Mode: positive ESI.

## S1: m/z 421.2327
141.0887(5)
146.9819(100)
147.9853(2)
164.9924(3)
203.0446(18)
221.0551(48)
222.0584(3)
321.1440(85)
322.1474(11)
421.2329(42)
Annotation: C18H39NaO7P+; most likely C18H39O7P as [M+Na]+. No structure assigned. Class: Organic phosphoric acids and derivatives. Confidence 1.00. Observed at 18.9 min.
Fragment ions: 421.2329 precursor; 321.1440 C12H27NaO6P+; 221.0551 C6H15NaO5P+; 203.0446 C6H13NaO4P+; 146.9819 C2H5NaO4P+; 141.0887 C6H14NaO2+
Possible structures for C18H39O7P [M+Na]+ (probability): 0.17 Tri(butoxyethyl)phosphate, CCCCOCCOP(=O)(OCCOCCCC)OCCOCCCC; 0.83 other

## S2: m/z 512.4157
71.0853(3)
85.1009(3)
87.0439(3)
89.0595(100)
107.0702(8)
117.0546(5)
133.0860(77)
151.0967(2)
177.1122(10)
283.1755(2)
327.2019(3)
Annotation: C26H58NO8+; most likely C26H54O8 as [M+NH4]+. No structure assigned. Confidence 0.93. Observed at 19.1 min.
Fragment ions: 177.1122 C8H17O4+; 133.0860 C6H13O3+; 117.0546 C5H9O3+; 107.0702 C4H11O3+; 89.0595 C4H9O2+
Possible structures for C26H54O8 [M+NH4]+ (probability): 0.32 Dodecylheptaglycol, CCCCCCCCCCCCOCCOCCOCCOCCOCCOCCOCCO; 0.04 CCCCCCCCCCC(C)OCCOCCOCCOCCOCCOCCOCCO (in silico); 0.64 other

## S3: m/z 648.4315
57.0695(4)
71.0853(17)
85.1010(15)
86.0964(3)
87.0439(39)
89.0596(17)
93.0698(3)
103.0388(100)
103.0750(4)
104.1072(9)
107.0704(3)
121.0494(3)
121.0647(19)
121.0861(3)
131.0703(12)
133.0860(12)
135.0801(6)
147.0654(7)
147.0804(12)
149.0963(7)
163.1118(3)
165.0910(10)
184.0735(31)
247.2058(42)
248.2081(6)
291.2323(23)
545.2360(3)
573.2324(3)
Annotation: Precursor ion composition C33H62NO11+; no structure assigned. Observed at 19.4 min.
Fragment ions: 291.2323 C19H31O2+; 247.2058 C17H27O+; 184.0735 C9H12O4+•; 165.0910 C10H13O2+; 149.0963 C10H13O+; 147.0804 C10H11O+; 147.0654 C6H11O4+; 135.0801 C9H11O+; 133.0860 C6H13O3+; 131.0703 C6H11O3+; 121.0647 C8H9O+; 103.0750 C5H11O2+; 103.0388 C4H7O3+; 89.0596 C4H9O2+; 87.0439 C4H7O2+; 85.1010 C6H13+; 71.0853 C5H11+

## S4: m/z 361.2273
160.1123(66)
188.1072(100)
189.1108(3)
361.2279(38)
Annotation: C24H29N2O+; most likely C24H28N2O as [M+H]+. No structure assigned. Confidence 0.96. Observed at 19.4 min.
Fragment ions: 361.2279 precursor; 188.1072 C12H14NO+; 160.1123 C11H14N+
Possible structures for C24H28N2O [M+H]+ (probability): 0.26 CN1C(=CC2C(=O)C(C)(C)c3ccccc3N2C)C(C)(C)c2ccccc21; 0.11 CN1C2=CC3(OC2C(C)(C)c2ccccc21)N(C)c1ccccc1C3(C)C; 0.05 CN(C)c1ccc(C=C2CCCC(=Cc3ccc(N(C)C)cc3)C2=O)cc1; 0.58 other

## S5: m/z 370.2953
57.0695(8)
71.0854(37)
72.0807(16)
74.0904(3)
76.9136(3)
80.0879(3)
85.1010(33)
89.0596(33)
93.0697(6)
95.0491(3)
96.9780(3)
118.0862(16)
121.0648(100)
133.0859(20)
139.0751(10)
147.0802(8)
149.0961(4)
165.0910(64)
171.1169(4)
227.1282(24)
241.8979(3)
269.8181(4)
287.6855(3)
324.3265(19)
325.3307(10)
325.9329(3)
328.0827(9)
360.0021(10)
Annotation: C21H40NO4+; most likely C21H36O4 as [M+NH4]+. No structure assigned. Confidence 0.93. Observed at 19.5 min.
Fragment ions: 227.1282 C12H19O4+; 165.0910 C10H13O2+; 147.0802 C10H11O+; 139.0751 C8H11O2+; 121.0648 C8H9O+; 93.0697 C7H9+; 85.1010 C6H13+; 71.0854 C5H11+; 57.0695 C4H9+
Possible structures for C21H36O4 [M+NH4]+ (probability): 0.29 CCCCCCC(C)(C)c1ccc(OCCOCCOCCO)cc1; 0.71 other

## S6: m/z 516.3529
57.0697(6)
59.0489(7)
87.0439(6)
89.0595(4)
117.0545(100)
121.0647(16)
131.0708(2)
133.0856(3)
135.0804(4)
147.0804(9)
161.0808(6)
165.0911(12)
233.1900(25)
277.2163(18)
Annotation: C27H50NO8+; most likely C27H46O8 as [M+NH4]+. No structure assigned. Confidence 0.99. Observed at 19.7 min.
Fragment ions: 277.2163 C18H29O2+; 233.1900 C16H25O+; 165.0911 C10H13O2+; 161.0808 C7H13O4+; 147.0804 C10H11O+; 135.0804 C9H11O+; 121.0647 C8H9O+; 117.0545 C5H9O3+; 87.0439 C4H7O2+; 59.0489 C3H7O+; 57.0697 C4H9+
Possible structures for C27H46O8 [M+NH4]+ (probability): 0.23 COC(=O)COCCOCCOCCOCCOCCOc1ccc(C(C)(C)CC(C)(C)C)cc1 (in silico); 0.77 other

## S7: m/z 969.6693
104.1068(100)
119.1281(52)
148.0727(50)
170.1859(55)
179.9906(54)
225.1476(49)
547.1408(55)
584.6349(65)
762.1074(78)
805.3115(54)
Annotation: Unknown. Observed at 19.7 min.

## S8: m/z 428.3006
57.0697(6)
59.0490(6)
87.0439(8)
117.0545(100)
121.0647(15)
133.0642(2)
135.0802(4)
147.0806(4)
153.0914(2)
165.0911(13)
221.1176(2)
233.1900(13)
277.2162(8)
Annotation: C23H42NO6+; most likely C23H38O6 as [M+NH4]+. No structure assigned. Confidence 0.98. Observed at 19.9 min.
Fragment ions: 277.2162 C18H29O2+; 233.1900 C16H25O+; 165.0911 C10H13O2+; 121.0647 C8H9O+; 117.0545 C5H9O3+; 87.0439 C4H7O2+; 59.0490 C3H7O+; 57.0697 C4H9+
Possible structures for C23H38O6 [M+NH4]+ (probability): 0.20 COC(=O)COCCOCCOCCOc1ccc(C(C)(C)CC(C)(C)C)cc1 (in silico); 0.04 CCCCCCCCc1ccc(OCCOCCOCCOCC(=O)OC)cc1; 0.76 other

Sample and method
Source given for the study: environmental samples
Mass spectrometer: Q Exactive
Preparation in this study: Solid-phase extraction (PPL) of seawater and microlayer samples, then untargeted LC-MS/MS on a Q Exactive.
Setting: seaspray mesocosm
Material: total organic matter
Extract: solid-phase extraction (PPL)
Study: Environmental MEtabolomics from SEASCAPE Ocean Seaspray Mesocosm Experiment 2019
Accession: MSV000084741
